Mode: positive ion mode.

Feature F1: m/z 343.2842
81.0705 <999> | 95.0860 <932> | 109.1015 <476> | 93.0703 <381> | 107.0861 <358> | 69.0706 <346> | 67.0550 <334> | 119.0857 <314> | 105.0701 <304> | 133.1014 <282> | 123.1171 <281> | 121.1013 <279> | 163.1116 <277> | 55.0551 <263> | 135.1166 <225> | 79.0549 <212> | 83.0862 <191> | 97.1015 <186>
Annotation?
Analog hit: FA 20:3;O2 | [M+H]+ | delta +4.0313 | +H4. (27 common, 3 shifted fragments) Ion C20H39O4+, neutral C20H38O4. Probably four more hydrogens; the site is not known. The link is tentative. Energy setting: 27.5.
Fragment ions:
55.0551 = C4H7+
67.0550 = C5H7+
69.0706 = C5H9+
79.0549 = C6H7+
81.0705 = C6H9+
83.0862 = C6H11+
93.0703 = C7H9+
95.0860 = C7H11+
97.1015 = C7H13+
105.0701 = C8H9+
107.0861 = C8H11+
109.1015 = C8H13+
119.0857 = C9H11+
121.1013 = C9H13+
123.1171 = C9H15+
133.1014 = C10H13+
135.1166 = C10H15+

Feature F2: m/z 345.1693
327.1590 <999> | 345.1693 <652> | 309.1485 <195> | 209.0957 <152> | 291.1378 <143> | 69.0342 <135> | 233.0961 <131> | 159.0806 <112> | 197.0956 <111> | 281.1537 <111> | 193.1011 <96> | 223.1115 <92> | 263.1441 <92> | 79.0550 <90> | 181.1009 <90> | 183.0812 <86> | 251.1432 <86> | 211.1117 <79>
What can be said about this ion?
The ion is C20H25O5+. Energy setting: 27.5.
Fragment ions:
69.0342 = C4H5O+
79.0550 = C6H7+
159.0806 = C11H11O+ (loss of C9H14O4)
181.1009 = C14H13+ (loss of C6H12O5)
183.0812 = C13H11O+ (loss of C7H14O4)
193.1011 = C15H13+ (loss of C5H12O5)
197.0956 = C14H13O+ (loss of C6H12O4)
209.0957 = C15H13O+ (loss of C5H12O4)
211.1117 = C15H15O+ (loss of C5H10O4)
223.1115 = C16H15O+ (loss of C4H10O4)
233.0961 = C17H13O+ (loss of C3H12O4)
251.1432 = C18H19O+ (loss of C2H6O4)
263.1441 = C19H19O+ (loss of CH6O4)
281.1537 = C19H21O2+ (loss of CH2O2 + H2O)
291.1378 = C20H19O2+ (loss of 3 H2O)
309.1485 = C20H21O3+ (loss of 2 H2O)
327.1590 = C20H23O4+ (loss of H2O)
345.1693 = C20H25O5+ (precursor)

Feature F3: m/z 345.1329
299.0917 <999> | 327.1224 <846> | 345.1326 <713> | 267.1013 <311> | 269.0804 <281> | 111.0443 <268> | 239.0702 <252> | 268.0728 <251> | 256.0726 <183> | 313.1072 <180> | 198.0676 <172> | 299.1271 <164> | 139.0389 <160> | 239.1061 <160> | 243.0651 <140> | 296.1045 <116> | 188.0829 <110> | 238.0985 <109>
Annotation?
Ion C19H21O6+, likely [M+H]+ of C19H20O6; structure open. Energy setting: 27.5.
Fragment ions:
111.0443 = C6H7O2+
139.0389 = C7H7O3+
188.0829 = C12H12O2+•
198.0676 = C13H10O2+•
238.0985 = C16H14O2+•
239.0702 = C15H11O3+ (loss of C4H10O3)
239.1061 = C16H15O2+ (loss of C3H6O4)
243.0651 = C14H11O4+ (loss of C5H10O2)
256.0726 = C15H12O4+•
267.1013 = C17H15O3+ (loss of C2H6O3)
268.0728 = C16H12O4+•
269.0804 = C16H13O4+ (loss of C3H8O2)
296.1045 = C18H16O4+•
299.0917 = C17H15O5+ (loss of C2H6O)
299.1271 = C18H19O4+ (loss of CH2O2)
313.1072 = C18H17O5+ (loss of CH4O)
327.1224 = C19H19O5+ (loss of H2O)
345.1326 = C19H21O6+ (precursor)

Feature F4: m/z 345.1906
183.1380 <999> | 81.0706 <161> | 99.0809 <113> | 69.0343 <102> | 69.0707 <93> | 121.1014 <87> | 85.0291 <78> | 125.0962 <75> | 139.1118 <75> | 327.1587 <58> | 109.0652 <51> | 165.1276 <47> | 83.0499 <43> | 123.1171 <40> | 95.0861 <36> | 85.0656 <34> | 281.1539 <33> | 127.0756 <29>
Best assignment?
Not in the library, but it fragments like Megastigm-5-en-4-one 9-glucoside (CC1=C(CCC(C)OC2OC(CO)C(O)C(O)C2O)C(C)(C)CCC1=O) offset by -28.0313 = -C2H4. 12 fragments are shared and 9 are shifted. So [M+H]+ of C17H28O7. The scaffold is a hypothesis. Energy setting: 27.5.
Fragment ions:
69.0343 = C4H5O+
69.0707 = C5H9+
81.0706 = C6H9+
83.0499 = C5H7O+
85.0291 = C4H5O2+
85.0656 = C5H9O+
95.0861 = C7H11+
109.0652 = C7H9O+
121.1014 = C9H13+
123.1171 = C9H15+
165.1276 = C11H17O+ (loss of C6H12O6)
183.1380 = C11H19O2+ (loss of C6H10O5)

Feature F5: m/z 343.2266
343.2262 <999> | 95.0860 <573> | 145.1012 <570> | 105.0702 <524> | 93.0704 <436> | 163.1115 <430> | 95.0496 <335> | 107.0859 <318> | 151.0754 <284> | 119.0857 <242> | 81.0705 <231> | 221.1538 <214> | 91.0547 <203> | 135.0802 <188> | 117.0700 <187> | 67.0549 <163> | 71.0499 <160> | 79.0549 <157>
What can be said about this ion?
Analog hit: Tibolone | C#CC1(O)CCC2C3C(C)CC4=C(CCC(=O)C4)C3CCC21C | [M+H]+ | delta +30.0106 | +CH2O. (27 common, 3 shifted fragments) So [M+H]+ of C22H30O3. The formula is firmer than the structure. Energy setting: 27.5.
Fragment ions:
67.0549 = C5H7+
79.0549 = C6H7+
81.0705 = C6H9+
91.0547 = C7H7+
93.0704 = C7H9+
95.0496 = C6H7O+
95.0860 = C7H11+
105.0702 = C8H9+
107.0859 = C8H11+
117.0700 = C9H9+
119.0857 = C9H11+
135.0802 = C9H11O+
145.1012 = C11H13+ (loss of C11H18O3)
151.0754 = C9H11O2+ (loss of C13H20O)
163.1115 = C11H15O+ (loss of C11H16O2)
343.2262 = C22H31O3+ (precursor)

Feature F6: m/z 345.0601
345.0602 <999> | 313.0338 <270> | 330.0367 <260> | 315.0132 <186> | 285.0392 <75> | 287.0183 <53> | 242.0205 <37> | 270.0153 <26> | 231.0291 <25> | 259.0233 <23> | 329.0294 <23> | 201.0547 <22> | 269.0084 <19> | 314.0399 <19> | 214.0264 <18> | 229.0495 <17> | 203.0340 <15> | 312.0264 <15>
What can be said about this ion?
The ion is C17H13O8+. Class: Tannins. Energy setting: 27.5.
Fragment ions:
201.0547 = C12H9O3+ (loss of C5H4O5)
203.0340 = C11H7O4+ (loss of C6H6O4)
229.0495 = C13H9O4+ (loss of C4H4O4)
231.0291 = C12H7O5+ (loss of C5H6O3)
259.0233 = C13H7O6+ (loss of C4H6O2)
285.0392 = C15H9O6+ (loss of C2H4O2)
313.0338 = C16H9O7+ (loss of CH4O)
329.0294 = C16H9O8+ (loss of CH4)
330.0367 = C16H10O8+•
345.0602 = C17H13O8+ (precursor)

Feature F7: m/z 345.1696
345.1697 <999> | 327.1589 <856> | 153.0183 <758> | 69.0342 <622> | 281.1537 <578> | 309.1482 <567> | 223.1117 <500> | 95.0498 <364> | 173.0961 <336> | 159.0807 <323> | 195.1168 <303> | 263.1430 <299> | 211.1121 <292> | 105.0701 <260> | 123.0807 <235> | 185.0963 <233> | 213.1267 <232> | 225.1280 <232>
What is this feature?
The ion is C20H25O5+. Energy setting: 27.5.
Fragment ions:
69.0342 = C4H5O+
95.0498 = C6H7O+
105.0701 = C8H9+
123.0807 = C8H11O+
153.0183 = C7H5O4+ (loss of C13H20O)
159.0807 = C11H11O+ (loss of C9H14O4)
173.0961 = C12H13O+ (loss of C8H12O4)
185.0963 = C13H13O+ (loss of C7H12O4)
195.1168 = C15H15+ (loss of C5H10O5)
211.1121 = C15H15O+ (loss of C5H10O4)
213.1267 = C15H17O+ (loss of C5H8O4)
223.1117 = C16H15O+ (loss of C4H10O4)
225.1280 = C16H17O+ (loss of C4H8O4)
263.1430 = C19H19O+ (loss of CH6O4)
281.1537 = C19H21O2+ (loss of CH2O2 + H2O)
309.1482 = C20H21O3+ (loss of 2 H2O)
327.1589 = C20H23O4+ (loss of H2O)
345.1697 = C20H25O5+ (precursor)
Possible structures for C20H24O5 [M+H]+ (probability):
C=C1CCC2OC(=O)C(C)=C2C2C1C1=C(CC(C)(O)C1=O)CC2(C)O (0.06)
C=C1C(C)CC(=O)C2(C)C3CC4OC(=O)C(C)=C4C4OC43CCC12O (0.05)
something else (0.89)

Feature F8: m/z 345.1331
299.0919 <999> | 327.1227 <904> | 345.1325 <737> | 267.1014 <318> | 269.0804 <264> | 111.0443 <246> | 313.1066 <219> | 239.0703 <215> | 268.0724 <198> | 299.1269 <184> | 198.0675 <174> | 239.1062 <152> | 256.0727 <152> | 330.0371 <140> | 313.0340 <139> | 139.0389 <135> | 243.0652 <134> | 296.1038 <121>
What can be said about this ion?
Ion C19H21O6+, likely [M+H]+ of C19H20O6; structure open. Energy setting: 27.5.
Fragment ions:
111.0443 = C6H7O2+
139.0389 = C7H7O3+
198.0675 = C13H10O2+•
239.0703 = C15H11O3+ (loss of C4H10O3)
239.1062 = C16H15O2+ (loss of C3H6O4)
243.0652 = C14H11O4+ (loss of C5H10O2)
256.0727 = C15H12O4+•
267.1014 = C17H15O3+ (loss of C2H6O3)
268.0724 = C16H12O4+•
269.0804 = C16H13O4+ (loss of C3H8O2)
296.1038 = C18H16O4+•
299.0919 = C17H15O5+ (loss of C2H6O)
313.1066 = C18H17O5+ (loss of CH4O)
327.1227 = C19H19O5+ (loss of H2O)
345.1325 = C19H21O6+ (precursor)

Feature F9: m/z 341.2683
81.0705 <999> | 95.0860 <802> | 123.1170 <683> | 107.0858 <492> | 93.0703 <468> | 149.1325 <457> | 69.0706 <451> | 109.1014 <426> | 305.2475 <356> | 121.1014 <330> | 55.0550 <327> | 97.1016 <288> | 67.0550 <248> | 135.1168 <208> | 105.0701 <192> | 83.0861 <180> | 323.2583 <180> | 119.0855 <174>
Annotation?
Ion C20H37O4+, likely [M+H]+ of C20H36O4; structure open. Energy setting: 27.5.
Fragment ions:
55.0550 = C4H7+
67.0550 = C5H7+
69.0706 = C5H9+
81.0705 = C6H9+
83.0861 = C6H11+
93.0703 = C7H9+
95.0860 = C7H11+
97.1016 = C7H13+
105.0701 = C8H9+
107.0858 = C8H11+
109.1014 = C8H13+
119.0855 = C9H11+
121.1014 = C9H13+
123.1170 = C9H15+
135.1168 = C10H15+
149.1325 = C11H17+ (loss of C9H20O4)
305.2475 = C20H33O2+ (loss of 2 H2O)
323.2583 = C20H35O3+ (loss of H2O)

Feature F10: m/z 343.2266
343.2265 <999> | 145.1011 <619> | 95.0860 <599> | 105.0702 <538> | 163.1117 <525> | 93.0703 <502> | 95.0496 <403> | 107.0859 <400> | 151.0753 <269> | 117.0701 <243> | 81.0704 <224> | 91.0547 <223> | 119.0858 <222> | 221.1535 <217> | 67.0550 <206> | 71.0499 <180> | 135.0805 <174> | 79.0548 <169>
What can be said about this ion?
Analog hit: Tibolone | C#CC1(O)CCC2C3C(C)CC4=C(CCC(=O)C4)C3CCC21C | [M+H]+ | delta +30.0106 | +CH2O. 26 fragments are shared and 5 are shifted. That gives C22H30O3 ([M+H]+). The link is tentative. Energy setting: 27.5.
Fragment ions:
67.0550 = C5H7+
79.0548 = C6H7+
81.0704 = C6H9+
91.0547 = C7H7+
93.0703 = C7H9+
95.0496 = C6H7O+
95.0860 = C7H11+
105.0702 = C8H9+
107.0859 = C8H11+
117.0701 = C9H9+
119.0858 = C9H11+
135.0805 = C9H11O+
145.1011 = C11H13+ (loss of C11H18O3)
151.0753 = C9H11O2+ (loss of C13H20O)
163.1117 = C11H15O+ (loss of C11H16O2)
343.2265 = C22H31O3+ (precursor)

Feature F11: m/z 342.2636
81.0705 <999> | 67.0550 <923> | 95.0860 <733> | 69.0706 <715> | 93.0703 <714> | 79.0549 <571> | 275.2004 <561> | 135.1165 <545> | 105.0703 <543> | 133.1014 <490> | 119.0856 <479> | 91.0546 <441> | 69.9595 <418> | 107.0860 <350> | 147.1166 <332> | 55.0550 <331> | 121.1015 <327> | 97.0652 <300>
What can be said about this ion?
Ion C19H36NO4+, likely [M+NH4]+ of C19H32O4; structure open. Energy setting: 27.5.
Fragment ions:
55.0550 = C4H7+
67.0550 = C5H7+
69.0706 = C5H9+
79.0549 = C6H7+
81.0705 = C6H9+
91.0546 = C7H7+
93.0703 = C7H9+
95.0860 = C7H11+
97.0652 = C6H9O+
105.0703 = C8H9+
107.0860 = C8H11+
119.0856 = C9H11+
121.1015 = C9H13+
133.1014 = C10H13+
135.1165 = C10H15+
147.1166 = C11H15+ (loss of C8H21NO4)
275.2004 = C18H27O2+ (loss of CH9NO2)

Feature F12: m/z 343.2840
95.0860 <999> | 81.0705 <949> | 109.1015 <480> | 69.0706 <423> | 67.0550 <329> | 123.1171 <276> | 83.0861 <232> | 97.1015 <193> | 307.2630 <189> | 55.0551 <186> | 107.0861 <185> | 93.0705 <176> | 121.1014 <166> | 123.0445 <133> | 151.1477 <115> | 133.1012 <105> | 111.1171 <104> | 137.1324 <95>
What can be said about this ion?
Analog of FA 20:2; mass difference +34.0055, +H2O2. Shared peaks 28, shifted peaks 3. Formula C20H38O4, [M+H]+. Suggests two hydroxyls across a double bond. The formula is firmer than the structure. Energy setting: 27.5.
Fragment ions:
67.0550 = C5H7+
81.0705 = C6H9+
83.0861 = C6H11+
93.0705 = C7H9+
95.0860 = C7H11+
97.1015 = C7H13+
107.0861 = C8H11+
109.1015 = C8H13+
111.1171 = C8H15+
121.1014 = C9H13+
123.1171 = C9H15+
133.1012 = C10H13+
137.1324 = C10H17+
151.1477 = C11H19+ (loss of C9H20O4)
307.2630 = C20H35O2+ (loss of 2 H2O)

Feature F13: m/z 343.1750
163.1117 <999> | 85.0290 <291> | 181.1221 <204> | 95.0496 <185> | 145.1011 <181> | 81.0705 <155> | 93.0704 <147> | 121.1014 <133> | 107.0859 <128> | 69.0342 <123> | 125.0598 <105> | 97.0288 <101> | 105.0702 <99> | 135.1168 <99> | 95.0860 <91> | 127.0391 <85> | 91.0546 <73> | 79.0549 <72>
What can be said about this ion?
Ion C17H27O7+, likely [M+H]+ of C17H26O7; structure open. Energy setting: 27.5.
Fragment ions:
69.0342 = C4H5O+
79.0549 = C6H7+
81.0705 = C6H9+
85.0290 = C4H5O2+
91.0546 = C7H7+
93.0704 = C7H9+
95.0496 = C6H7O+
95.0860 = C7H11+
97.0288 = C5H5O2+
105.0702 = C8H9+
107.0859 = C8H11+
121.1014 = C9H13+
125.0598 = C7H9O2+
127.0391 = C6H7O3+
135.1168 = C10H15+
145.1011 = C11H13+ (loss of C6H14O7)
163.1117 = C11H15O+ (loss of C6H12O6)
181.1221 = C11H17O2+ (loss of C6H10O5)
Possible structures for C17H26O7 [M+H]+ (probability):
Jasmolone glucoside, CCC=CCC1=C(C)C(OC2OC(CO)C(O)C(O)C2O)CC1=O (0.13)
something else (0.87)

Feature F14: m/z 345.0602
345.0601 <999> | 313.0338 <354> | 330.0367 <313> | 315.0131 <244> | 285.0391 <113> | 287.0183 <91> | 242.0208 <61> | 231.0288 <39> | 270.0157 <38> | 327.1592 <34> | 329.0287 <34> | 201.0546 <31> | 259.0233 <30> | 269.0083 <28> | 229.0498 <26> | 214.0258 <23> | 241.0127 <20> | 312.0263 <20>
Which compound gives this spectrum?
The ion is C17H13O8+. Energy setting: 27.5.
Fragment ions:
201.0546 = C12H9O3+ (loss of C5H4O5)
229.0498 = C13H9O4+ (loss of C4H4O4)
231.0288 = C12H7O5+ (loss of C5H6O3)
259.0233 = C13H7O6+ (loss of C4H6O2)
285.0391 = C15H9O6+ (loss of C2H4O2)
313.0338 = C16H9O7+ (loss of CH4O)
329.0287 = C16H9O8+ (loss of CH4)
330.0367 = C16H10O8+•
345.0601 = C17H13O8+ (precursor)

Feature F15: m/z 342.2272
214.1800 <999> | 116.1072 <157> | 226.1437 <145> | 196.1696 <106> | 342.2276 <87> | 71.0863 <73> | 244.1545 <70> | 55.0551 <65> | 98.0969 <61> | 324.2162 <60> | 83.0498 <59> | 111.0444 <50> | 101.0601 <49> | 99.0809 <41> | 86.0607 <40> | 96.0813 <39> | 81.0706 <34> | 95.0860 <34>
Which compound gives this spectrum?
Best ion formula, uncertain: C18H32NO5+. Energy setting: 27.5.
Fragment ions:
55.0551 = C4H7+
71.0863 = C5H11+
83.0498 = C5H7O+
86.0607 = C4H8NO+
98.0969 = C6H12N+
99.0809 = C6H11O+
101.0601 = C5H9O2+
111.0444 = C6H7O2+
116.1072 = C6H14NO+
196.1696 = C12H22NO+ (loss of C6H10O4)
214.1800 = C12H24NO2+ (loss of C6H8O3)
226.1437 = C12H20NO3+ (loss of C6H12O2)
244.1545 = C12H22NO4+ (loss of C6H10O)
324.2162 = C18H30NO4+ (loss of H2O)
342.2276 = C18H32NO5+ (precursor)

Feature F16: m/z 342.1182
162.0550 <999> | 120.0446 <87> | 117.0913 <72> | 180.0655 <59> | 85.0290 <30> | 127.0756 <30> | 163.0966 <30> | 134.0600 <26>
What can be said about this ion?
The ion is C15H20NO8+. Energy setting: 27.5.
Fragment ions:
117.0913 = C6H13O2+
120.0446 = C7H6NO+
162.0550 = C9H8NO2+ (loss of C6H12O6)
180.0655 = C9H10NO3+ (loss of C6H10O5)

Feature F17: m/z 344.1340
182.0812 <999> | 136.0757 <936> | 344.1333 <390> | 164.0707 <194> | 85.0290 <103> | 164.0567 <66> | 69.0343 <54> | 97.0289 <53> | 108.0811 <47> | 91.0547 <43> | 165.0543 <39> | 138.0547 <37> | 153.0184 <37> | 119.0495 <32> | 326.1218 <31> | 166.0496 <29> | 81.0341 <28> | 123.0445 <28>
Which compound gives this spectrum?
The ion is C15H22NO8+. Energy setting: 27.5.
Fragment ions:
69.0343 = C4H5O+
85.0290 = C4H5O2+
91.0547 = C7H7+
97.0289 = C5H5O2+
108.0811 = C7H10N+
136.0757 = C8H10NO+
164.0707 = C9H10NO2+ (loss of C6H12O6)
182.0812 = C9H12NO3+ (loss of C6H10O5)
344.1333 = C15H22NO8+ (precursor)

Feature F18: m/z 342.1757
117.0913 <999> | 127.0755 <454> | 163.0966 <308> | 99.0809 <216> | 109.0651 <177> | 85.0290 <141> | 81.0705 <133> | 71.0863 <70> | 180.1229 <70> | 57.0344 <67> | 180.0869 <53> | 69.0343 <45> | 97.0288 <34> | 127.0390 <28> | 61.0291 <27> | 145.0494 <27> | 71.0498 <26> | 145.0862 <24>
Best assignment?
Ion C13H28NO9+, likely [M+NH4]+ of C13H24O9; structure open. Class: Fatty Acyls. Energy setting: 27.5.
Fragment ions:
57.0344 = C3H5O+
69.0343 = C4H5O+
71.0863 = C5H11+
81.0705 = C6H9+
85.0290 = C4H5O2+
99.0809 = C6H11O+
109.0651 = C7H9O+
117.0913 = C6H13O2+
127.0755 = C7H11O2+
163.0966 = C7H15O4+ (loss of C6H13NO5)
180.0869 = C6H14NO5+ (loss of C7H14O4)
180.1229 = C7H18NO4+ (loss of C6H10O5)

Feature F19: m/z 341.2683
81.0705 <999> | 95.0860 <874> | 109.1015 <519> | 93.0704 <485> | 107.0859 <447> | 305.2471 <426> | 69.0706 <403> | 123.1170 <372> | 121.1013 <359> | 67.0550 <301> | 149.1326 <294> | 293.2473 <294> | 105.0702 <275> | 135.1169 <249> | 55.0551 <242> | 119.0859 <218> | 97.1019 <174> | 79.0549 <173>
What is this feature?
Ion C20H37O4+, likely [M+H]+ of C20H36O4; structure open. Energy setting: 27.5.
Fragment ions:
55.0551 = C4H7+
67.0550 = C5H7+
69.0706 = C5H9+
79.0549 = C6H7+
81.0705 = C6H9+
93.0704 = C7H9+
95.0860 = C7H11+
97.1019 = C7H13+
105.0702 = C8H9+
107.0859 = C8H11+
109.1015 = C8H13+
119.0859 = C9H11+
121.1013 = C9H13+
123.1170 = C9H15+
135.1169 = C10H15+
149.1326 = C11H17+ (loss of C9H20O4)
293.2473 = C19H33O2+ (loss of CH4O2)
305.2471 = C20H33O2+ (loss of 2 H2O)

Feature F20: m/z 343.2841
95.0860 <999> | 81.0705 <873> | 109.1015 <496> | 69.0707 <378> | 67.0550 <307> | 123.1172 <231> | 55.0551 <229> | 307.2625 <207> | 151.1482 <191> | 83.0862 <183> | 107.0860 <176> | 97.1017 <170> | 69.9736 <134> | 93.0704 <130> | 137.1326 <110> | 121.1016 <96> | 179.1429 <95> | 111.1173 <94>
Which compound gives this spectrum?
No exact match. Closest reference: FA 20:2 ([M+H]+ 309.2788), shifted by +34.0055 (+H2O2). 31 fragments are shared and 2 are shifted. That gives C20H38O4 ([M+H]+). Likely change: two hydroxyls across a double bond. Treat the relationship as a lead only. Energy setting: 27.5.
Fragment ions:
67.0550 = C5H7+
81.0705 = C6H9+
83.0862 = C6H11+
93.0704 = C7H9+
95.0860 = C7H11+
97.1017 = C7H13+
107.0860 = C8H11+
109.1015 = C8H13+
111.1173 = C8H15+
121.1016 = C9H13+
123.1172 = C9H15+
137.1326 = C10H17+
151.1482 = C11H19+ (loss of C9H20O4)
307.2625 = C20H35O2+ (loss of 2 H2O)

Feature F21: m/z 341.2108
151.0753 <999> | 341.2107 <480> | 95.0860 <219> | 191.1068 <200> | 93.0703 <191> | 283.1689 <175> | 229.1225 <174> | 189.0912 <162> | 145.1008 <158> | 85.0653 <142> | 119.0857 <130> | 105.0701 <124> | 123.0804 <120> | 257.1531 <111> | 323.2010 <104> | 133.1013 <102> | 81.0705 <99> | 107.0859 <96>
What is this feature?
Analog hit: 17alpha-Ethinylestradiol-3-methylether | C#CC1(O)CCC2C3CCc4cc(OC)ccc4C3CCC21C | [M+H]+ | delta +30.0106 | +CH2O. 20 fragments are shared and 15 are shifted. So [M+H]+ of C22H28O3. Treat the relationship as a lead only. Energy setting: 27.5.
Fragment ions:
81.0705 = C6H9+
93.0703 = C7H9+
95.0860 = C7H11+
105.0701 = C8H9+
107.0859 = C8H11+
119.0857 = C9H11+
123.0804 = C8H11O+
133.1013 = C10H13+
145.1008 = C11H13+ (loss of C11H16O3)
151.0753 = C9H11O2+ (loss of C13H18O)
189.0912 = C12H13O2+ (loss of C10H16O)
191.1068 = C12H15O2+ (loss of C10H14O)
229.1225 = C15H17O2+ (loss of C7H12O)
323.2010 = C22H27O2+ (loss of H2O)
341.2107 = C22H29O3+ (precursor)

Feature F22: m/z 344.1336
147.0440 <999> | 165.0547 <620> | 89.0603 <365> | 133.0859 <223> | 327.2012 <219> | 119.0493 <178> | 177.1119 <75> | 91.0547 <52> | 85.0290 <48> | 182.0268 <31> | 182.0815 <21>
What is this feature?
Level 3: C15H18O8 | [M+NH4]+ | 3-[4-[(2S,3R,4S,5S,6R)-3,4,5-trihydroxy-6-(hydroxymethyl)oxan-2-yl]oxyphenyl]prop-2-enoic acid or isomer | O=C(O)C=Cc1ccc(OC2OC(CO)C(O)C(O)C2O)cc1. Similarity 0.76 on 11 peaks. Energy setting: 27.5.
Fragment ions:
85.0290 = C4H5O2+
89.0603 = C4H9O2+
119.0493 = C8H7O+
133.0859 = C6H13O3+
147.0440 = C9H7O2+ (loss of C6H15NO6)
165.0547 = C9H9O3+ (loss of C6H13NO5)

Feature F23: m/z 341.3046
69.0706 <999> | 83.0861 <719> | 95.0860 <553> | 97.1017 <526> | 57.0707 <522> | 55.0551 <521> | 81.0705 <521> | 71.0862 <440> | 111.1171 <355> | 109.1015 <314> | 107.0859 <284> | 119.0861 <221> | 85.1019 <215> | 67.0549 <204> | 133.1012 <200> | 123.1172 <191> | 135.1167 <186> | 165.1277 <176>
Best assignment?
The ion is C21H41O3+. Energy setting: 27.5.
Fragment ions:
55.0551 = C4H7+
57.0707 = C4H9+
67.0549 = C5H7+
69.0706 = C5H9+
71.0862 = C5H11+
81.0705 = C6H9+
83.0861 = C6H11+
85.1019 = C6H13+
95.0860 = C7H11+
97.1017 = C7H13+
107.0859 = C8H11+
109.1015 = C8H13+
111.1171 = C8H15+
119.0861 = C9H11+
123.1172 = C9H15+
133.1012 = C10H13+
135.1167 = C10H15+
165.1277 = C11H17O+ (loss of C10H24O2)

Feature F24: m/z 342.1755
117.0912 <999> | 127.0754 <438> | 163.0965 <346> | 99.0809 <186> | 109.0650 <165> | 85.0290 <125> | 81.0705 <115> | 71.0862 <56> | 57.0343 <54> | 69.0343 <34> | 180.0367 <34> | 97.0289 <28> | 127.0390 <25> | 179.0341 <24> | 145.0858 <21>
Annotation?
Ion C13H28NO9+, likely [M+NH4]+ of C13H24O9; structure open. Energy setting: 27.5.
Fragment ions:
57.0343 = C3H5O+
71.0862 = C5H11+
81.0705 = C6H9+
85.0290 = C4H5O2+
99.0809 = C6H11O+
109.0650 = C7H9O+
117.0912 = C6H13O2+
127.0754 = C7H11O2+
163.0965 = C7H15O4+ (loss of C6H13NO5)

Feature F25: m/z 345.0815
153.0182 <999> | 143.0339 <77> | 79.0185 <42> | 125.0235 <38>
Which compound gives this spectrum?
The ion is C14H17O10+. Class: Organooxygen compounds. Energy setting: 27.5.
Fragment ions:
79.0185 = C5H3O+
143.0339 = C6H7O4+
153.0182 = C7H5O4+ (loss of C7H12O6)

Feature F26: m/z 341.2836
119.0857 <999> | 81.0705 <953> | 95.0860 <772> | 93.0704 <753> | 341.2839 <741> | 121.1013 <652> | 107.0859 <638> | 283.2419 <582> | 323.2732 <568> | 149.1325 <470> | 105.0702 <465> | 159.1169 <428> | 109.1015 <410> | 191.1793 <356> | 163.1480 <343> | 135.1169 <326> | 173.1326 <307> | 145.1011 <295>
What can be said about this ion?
The ion is C24H37O+. Energy setting: 27.5.
Fragment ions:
81.0705 = C6H9+
93.0704 = C7H9+
95.0860 = C7H11+
105.0702 = C8H9+
107.0859 = C8H11+
109.1015 = C8H13+
119.0857 = C9H11+
121.1013 = C9H13+
135.1169 = C10H15+
145.1011 = C11H13+ (loss of C13H24O)
149.1325 = C11H17+ (loss of C13H20O)
159.1169 = C12H15+ (loss of C12H22O)
163.1480 = C12H19+ (loss of C12H18O)
173.1326 = C13H17+ (loss of C11H20O)
191.1793 = C14H23+ (loss of C10H14O)
283.2419 = C21H31+ (loss of C3H6O)
323.2732 = C24H35+ (loss of H2O)
341.2839 = C24H37O+ (precursor)

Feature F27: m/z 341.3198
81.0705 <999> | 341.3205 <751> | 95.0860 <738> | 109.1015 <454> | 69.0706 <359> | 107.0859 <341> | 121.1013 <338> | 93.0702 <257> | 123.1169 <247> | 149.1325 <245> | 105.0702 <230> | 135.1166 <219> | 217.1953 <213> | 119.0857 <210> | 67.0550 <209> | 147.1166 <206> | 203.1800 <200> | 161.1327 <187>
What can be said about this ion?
The ion is C25H41+. Energy setting: 27.5.
Fragment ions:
67.0550 = C5H7+
69.0706 = C5H9+
81.0705 = C6H9+
93.0702 = C7H9+
95.0860 = C7H11+
105.0702 = C8H9+
107.0859 = C8H11+
109.1015 = C8H13+
119.0857 = C9H11+
121.1013 = C9H13+
123.1169 = C9H15+
135.1166 = C10H15+
147.1166 = C11H15+ (loss of C14H26)
149.1325 = C11H17+ (loss of C14H24)
161.1327 = C12H17+ (loss of C13H24)
203.1800 = C15H23+ (loss of C10H18)
217.1953 = C16H25+ (loss of C9H16)
341.3205 = C25H41+ (precursor)

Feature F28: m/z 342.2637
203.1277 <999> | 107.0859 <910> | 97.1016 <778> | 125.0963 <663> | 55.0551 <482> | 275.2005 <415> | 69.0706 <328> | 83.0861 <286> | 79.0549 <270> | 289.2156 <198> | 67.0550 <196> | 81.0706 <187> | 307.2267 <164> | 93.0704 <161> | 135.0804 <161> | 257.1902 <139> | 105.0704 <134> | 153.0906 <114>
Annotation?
Ion C19H36NO4+, likely [M+NH4]+ of C19H32O4; structure open. Energy setting: 27.5.
Fragment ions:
55.0551 = C4H7+
67.0550 = C5H7+
69.0706 = C5H9+
79.0549 = C6H7+
81.0706 = C6H9+
83.0861 = C6H11+
93.0704 = C7H9+
97.1016 = C7H13+
105.0704 = C8H9+
107.0859 = C8H11+
125.0963 = C8H13O+
135.0804 = C9H11O+
153.0906 = C9H13O2+ (loss of C10H23NO2)
203.1277 = C10H19O4+ (loss of C9H17N)
257.1902 = C18H25O+ (loss of CH11NO3)
275.2005 = C18H27O2+ (loss of CH9NO2)
289.2156 = C19H29O2+ (loss of 2 H2O + NH3)
307.2267 = C19H31O3+ (loss of H2O + NH3)

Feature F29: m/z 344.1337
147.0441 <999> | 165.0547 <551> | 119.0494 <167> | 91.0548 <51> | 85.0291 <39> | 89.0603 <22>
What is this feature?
Ion C15H22NO8+, likely [M+NH4]+ of C15H18O8; structure open. Energy setting: 27.5.
Fragment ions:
91.0548 = C7H7+
119.0494 = C8H7O+
147.0441 = C9H7O2+ (loss of C6H15NO6)
165.0547 = C9H9O3+ (loss of C6H13NO5)
Possible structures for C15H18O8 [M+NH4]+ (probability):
O=C(O)C=Cc1ccc(OC2OC(CO)C(O)C(O)C2O)cc1 (0.30)
Coumaroyl Hexoside, O=C(C=Cc1ccc(O)cc1)OC1OC(CO)C(O)C(O)C1O (0.08)
O=C(O)C=Cc1ccccc1OC1OC(CO)C(O)C(O)C1O (0.05)
something else (0.57)

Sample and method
Study organism: Vernicia fordii
Acquired on: Q Exactive
Title: Reference metabolome of Vernicia fordii, several tissues, redundant spectra removed
